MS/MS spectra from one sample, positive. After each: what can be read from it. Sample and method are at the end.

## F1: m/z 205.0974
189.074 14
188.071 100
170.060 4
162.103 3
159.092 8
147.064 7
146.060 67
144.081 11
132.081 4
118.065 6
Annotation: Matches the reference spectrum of Tryptophan. Formula C11H12N2O2, ion [M+H]+, structure c1ccc2[nH]cc(CC(N)C(=O)O)c2c1. Alternative with the same formula: O=C(O)CNCc1c[nH]c2ccccc12. Class: Indoles and derivatives. RT 53 s.
Peaks:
- 118.065 C8H8N+
- 132.081 C9H10N+
- 144.081 C10H10N+
- 146.060 C9H8NO+
- 159.092 C10H11N2+
- 170.060 C11H8NO+
- 188.071 C11H10NO2+

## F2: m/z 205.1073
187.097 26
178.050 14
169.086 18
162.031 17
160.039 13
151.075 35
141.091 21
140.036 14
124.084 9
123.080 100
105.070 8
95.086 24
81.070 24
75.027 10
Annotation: Likely formula C9H16O5 ([M+H]+, ion C9H17O5+). RT 89 s.
Peaks:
- 81.070 C6H9+
- 95.086 C7H11+
- 105.070 C8H9+
- 123.080 C8H11O+
- 141.091 C8H13O2+
- 151.075 C9H11O2+
- 169.086 C9H13O3+
- 187.097 C9H15O4+

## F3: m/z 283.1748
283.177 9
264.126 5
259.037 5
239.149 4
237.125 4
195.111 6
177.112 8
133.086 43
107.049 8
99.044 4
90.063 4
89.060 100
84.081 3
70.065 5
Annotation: C12H26O7, seen as [M+H]+; assigned to Hexaethylene glycol, OCCOCCOCCOCCOCCOCCO. Likely class: Organooxygen compounds. RT 91 s.
Structure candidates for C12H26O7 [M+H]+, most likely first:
- Hexaethylene glycol, OCCOCCOCCOCCOCCOCCO: 90%
- none of these: 10%
Peaks:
- 89.060 C4H9O2+ (*CCOCCO)
- 99.044 C5H7O2+
- 107.049 C7H7O+
- 133.086 C6H13O3+ (*CCOCCOCCO)
- 177.112 C8H17O4+ (*CCOCCOCCOCCO)
- 283.177 C12H27O7+ (precursor)

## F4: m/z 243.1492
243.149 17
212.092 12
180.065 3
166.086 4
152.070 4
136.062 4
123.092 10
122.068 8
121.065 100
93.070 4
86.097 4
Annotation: Ion formula C15H19N2O+; adduct and structure open. RT 93 s.
Peaks:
- 86.097 C5H12N+
- 121.065 C8H9O+
- 123.092 C7H11N2+
- 243.149 C15H19N2O+ (precursor)

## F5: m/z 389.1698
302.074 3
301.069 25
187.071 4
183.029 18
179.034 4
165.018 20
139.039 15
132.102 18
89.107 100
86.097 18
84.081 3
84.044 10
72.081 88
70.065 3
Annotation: Likely formula C20H24N2O6 ([M+H]+, ion C20H25N2O6+). RT 71 s.
Peaks:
- 72.081 C4H10N+
- 84.044 C4H6NO+
- 86.097 C5H12N+
- 89.107 C4H13N2+
- 132.102 C6H14NO2+
- 139.039 C7H7O3+
- 165.018 C8H5O4+
- 183.029 C8H7O5+
- 301.069 C16H13O6+

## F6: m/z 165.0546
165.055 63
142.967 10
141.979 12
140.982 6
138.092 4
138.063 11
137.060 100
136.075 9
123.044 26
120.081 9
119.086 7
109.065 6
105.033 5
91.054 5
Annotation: Ion formula C9H9O3+; adduct and structure open. RT 71 s.
Peaks:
- 91.054 C7H7+
- 105.033 C7H5O+
- 109.065 C7H9O+
- 123.044 C7H7O2+
- 137.060 C8H9O2+
- 165.055 C9H9O3+ (precursor)

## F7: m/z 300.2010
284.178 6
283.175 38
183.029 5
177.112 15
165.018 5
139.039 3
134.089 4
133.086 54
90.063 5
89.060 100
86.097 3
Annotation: C12H26O7, seen as [M+NH4]+; assigned to Hexaethylene glycol, OCCOCCOCCOCCOCCOCCO. Likely class: Organooxygen compounds. RT 92 s.
Structure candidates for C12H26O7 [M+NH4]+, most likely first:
- Hexaethylene glycol, OCCOCCOCCOCCOCCOCCO: 92%
- none of these: 8%
Peaks:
- 89.060 C4H9O2+ (*CCOCCO)
- 133.086 C6H13O3+ (*CCOCCOCCO)
- 283.175 C12H27O7+

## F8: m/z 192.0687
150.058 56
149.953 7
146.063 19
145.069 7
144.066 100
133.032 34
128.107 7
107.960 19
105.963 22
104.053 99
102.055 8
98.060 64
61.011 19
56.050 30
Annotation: C7H13NO3S, seen as [M+H]+. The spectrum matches N-acetyl-dl-methionine, S(C)CCC(NC(C)=O)C(=O)O (MSI level 2). The spectrum does not separate it from CCCC(=O)NC(CS)C(=O)O. (Organic acids and derivatives / Carboxylic acids and derivatives). RT 62 s.
Peaks:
- 56.050 C3H6N+
- 61.011 C2H5S+
- 98.060 C5H8NO+
- 102.055 C4H8NO2+
- 104.053 C4H10NS+
- 133.032 C5H9O2S+
- 144.066 C6H10NO3+
- 146.063 C6H12NOS+
- 150.058 C5H12NO2S+

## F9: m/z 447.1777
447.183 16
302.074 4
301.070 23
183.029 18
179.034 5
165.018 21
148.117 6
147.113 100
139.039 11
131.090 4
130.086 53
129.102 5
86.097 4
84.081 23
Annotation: Likely formula C22H26N2O8 ([M+H]+, ion C22H27N2O8+). RT 93 s.
Peaks:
- 84.081 C5H10N+
- 86.097 C5H12N+
- 129.102 C6H13N2O+
- 130.086 C6H12NO2+
- 139.039 C7H7O3+
- 147.113 C6H15N2O2+
- 165.018 C8H5O4+
- 179.034 C9H7O4+
- 183.029 C8H7O5+
- 301.070 C16H13O6+

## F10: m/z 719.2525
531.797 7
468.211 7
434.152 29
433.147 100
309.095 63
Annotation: Not annotated. RT 54 s.

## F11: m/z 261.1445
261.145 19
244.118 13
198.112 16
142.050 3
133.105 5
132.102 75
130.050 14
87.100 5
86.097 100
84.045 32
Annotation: [M+H]+ of gamma-Glutamylleucine (C11H20N2O5); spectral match. CC(C)CC(NC(=O)CCC(N)C(=O)O)C(=O)O No standard was run, so an isomer is possible. (Carboxylic acids and derivatives). RT 65 s.
Peaks:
- 84.045 C4H6NO+
- 86.097 C5H12N+
- 130.050 C5H8NO3+
- 132.102 C6H14NO2+
- 142.050 C6H8NO3+
- 198.112 C10H16NO3+
- 244.118 C11H18NO5+
- 261.145 C11H21N2O5+ (precursor)

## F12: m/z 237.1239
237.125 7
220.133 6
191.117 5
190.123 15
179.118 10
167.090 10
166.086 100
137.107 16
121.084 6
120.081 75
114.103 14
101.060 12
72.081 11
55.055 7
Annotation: Likely formula C12H16N2O3 ([M+H]+, ion C12H17N2O3+). Likely class: Carboxylic acids and derivatives. RT 56 s.
Peaks:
- 55.055 C4H7+
- 72.081 C4H10N+
- 101.060 C5H9O2+
- 120.081 C8H10N+
- 137.107 C8H13N2+
- 166.086 C9H12NO2+
- 179.118 C10H15N2O+
- 191.117 C11H15N2O+
- 237.125 C12H17N2O3+ (precursor)

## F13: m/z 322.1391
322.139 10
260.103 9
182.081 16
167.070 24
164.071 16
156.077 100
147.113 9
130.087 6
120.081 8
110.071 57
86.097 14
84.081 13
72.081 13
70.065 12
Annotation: Likely formula C15H19N3O5 ([M+H]+, ion C15H20N3O5+). Likely class: Carboxylic acids and derivatives. RT 61 s.
Structure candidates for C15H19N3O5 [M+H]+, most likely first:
- COc1cc(CNC(Cc2cnc[nH]2)C(=O)O)cc(OC)c1O: 15%
- none of these: 85%
Peaks:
- 70.065 C4H8N+
- 72.081 C4H10N+
- 84.081 C5H10N+
- 86.097 C5H12N+
- 110.071 C5H8N3+
- 120.081 C8H10N+
- 130.087 C6H12NO2+
- 147.113 C6H15N2O2+
- 156.077 C6H10N3O2+
- 164.071 C9H10NO2+
- 167.070 C9H11O3+
- 182.081 C9H12NO3+
- 260.103 C13H14N3O3+
- 322.139 C15H20N3O5+ (precursor)

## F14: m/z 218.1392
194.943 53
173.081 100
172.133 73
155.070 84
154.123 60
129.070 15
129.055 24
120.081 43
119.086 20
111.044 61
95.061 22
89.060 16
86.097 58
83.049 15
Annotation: Ion formula C10H20NO4+; adduct and structure open. RT 73 s.
Peaks:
- 83.049 C5H7O+
- 86.097 C5H12N+
- 89.060 C4H9O2+
- 111.044 C6H7O2+
- 119.086 C9H11+
- 120.081 C8H10N+
- 129.055 C6H9O3+
- 129.070 C10H9+
- 154.123 C9H16NO+
- 155.070 C8H11O3+
- 172.133 C9H18NO2+
- 173.081 C8H13O4+

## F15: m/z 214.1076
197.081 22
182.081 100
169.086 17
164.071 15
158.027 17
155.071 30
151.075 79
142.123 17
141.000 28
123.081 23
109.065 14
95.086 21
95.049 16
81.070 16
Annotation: Ion formula C10H16NO4+; adduct and structure open. RT 76 s.
Peaks:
- 81.070 C6H9+
- 95.049 C6H7O+
- 95.086 C7H11+
- 109.065 C7H9O+
- 123.081 C8H11O+
- 142.123 C8H16NO+
- 151.075 C9H11O2+
- 155.071 C8H11O3+
- 164.071 C9H10NO2+
- 169.086 C9H13O3+
- 182.081 C9H12NO3+
- 197.081 C10H13O4+

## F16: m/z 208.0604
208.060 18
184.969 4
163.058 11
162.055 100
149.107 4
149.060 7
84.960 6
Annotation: Likely formula C10H9NO4 ([M+H]+, ion C10H10NO4+). RT 85 s.
Peaks:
- 149.060 C9H9O2+
- 162.055 C9H8NO2+
- 208.060 C10H10NO4+ (precursor)

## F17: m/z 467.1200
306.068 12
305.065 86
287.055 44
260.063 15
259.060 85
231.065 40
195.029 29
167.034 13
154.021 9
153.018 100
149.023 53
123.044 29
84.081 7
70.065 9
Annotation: [M+H]+ of C21H22O12: Taxifolin 7-glucoside, O=C1c2c(O)cc(OC3OC(CO)C(O)C(O)C3O)cc2OC(c2ccc(O)c(O)c2)C1O, or an isomer much like it. Likely class: Flavonoids. RT 91 s.
Structure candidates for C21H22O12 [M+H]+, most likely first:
- Taxifolin 7-glucoside, O=C1c2c(O)cc(OC3OC(CO)C(O)C(O)C3O)cc2OC(c2ccc(O)c(O)c2)C1O: 9%
- Taxifolin-3-glucoside, O=C1c2c(O)cc(O)cc2OC(c2ccc(O)c(O)c2)C1OC1OC(CO)C(O)C(O)C1O: 5%
- O=C1c2c(O)cc(O)cc2OC(c2ccc(O)c(OC3OC(CO)C(O)C(O)C3O)c2)C1O: 4%
- none of these: 82%
Peaks:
- 123.044 C7H7O2+
- 149.023 C8H5O3+
- 153.018 C7H5O4+
- 167.034 C8H7O4+
- 195.029 C9H7O5+
- 231.065 C13H11O4+
- 259.060 C14H11O5+
- 287.055 C15H11O6+
- 305.065 C15H13O7+

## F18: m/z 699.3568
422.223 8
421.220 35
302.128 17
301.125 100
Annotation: No confident match or formula. RT 48 s.

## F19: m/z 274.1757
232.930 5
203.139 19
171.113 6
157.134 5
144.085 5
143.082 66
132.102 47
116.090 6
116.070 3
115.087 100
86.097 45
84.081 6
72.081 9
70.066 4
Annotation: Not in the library, but it fragments like Ala-Ala-Ala (CC(N)C(=O)NC(C)C(=O)NC(C)C(=O)O) offset by +42.0470 = +C3H6. That gives C12H23N3O4 ([M+H]+). Treat the relationship as a lead only. RT 58 s.
Peaks:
- 115.087 C5H11N2O+
- 132.102 C6H14NO2+
- 143.082 C6H11N2O2+
- 157.134 C8H17N2O+
- 203.139 C9H19N2O3+

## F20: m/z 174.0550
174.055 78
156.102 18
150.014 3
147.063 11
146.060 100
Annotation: Likely formula C10H7NO2 ([M+H]+, ion C10H8NO2+). RT 72 s.
Structure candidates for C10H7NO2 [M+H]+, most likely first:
- 2-quinolinecarboxylic acid, O=C(O)c1ccc2ccccc2n1: 49%
- none of these: 51%
Peaks:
- 146.060 C9H8NO+
- 174.055 C10H8NO2+ (precursor)

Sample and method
Sample origin: Rattus norvegicus
MS platform: Q Exactive
Material: feces
Project: ONR RatStudy
Accession: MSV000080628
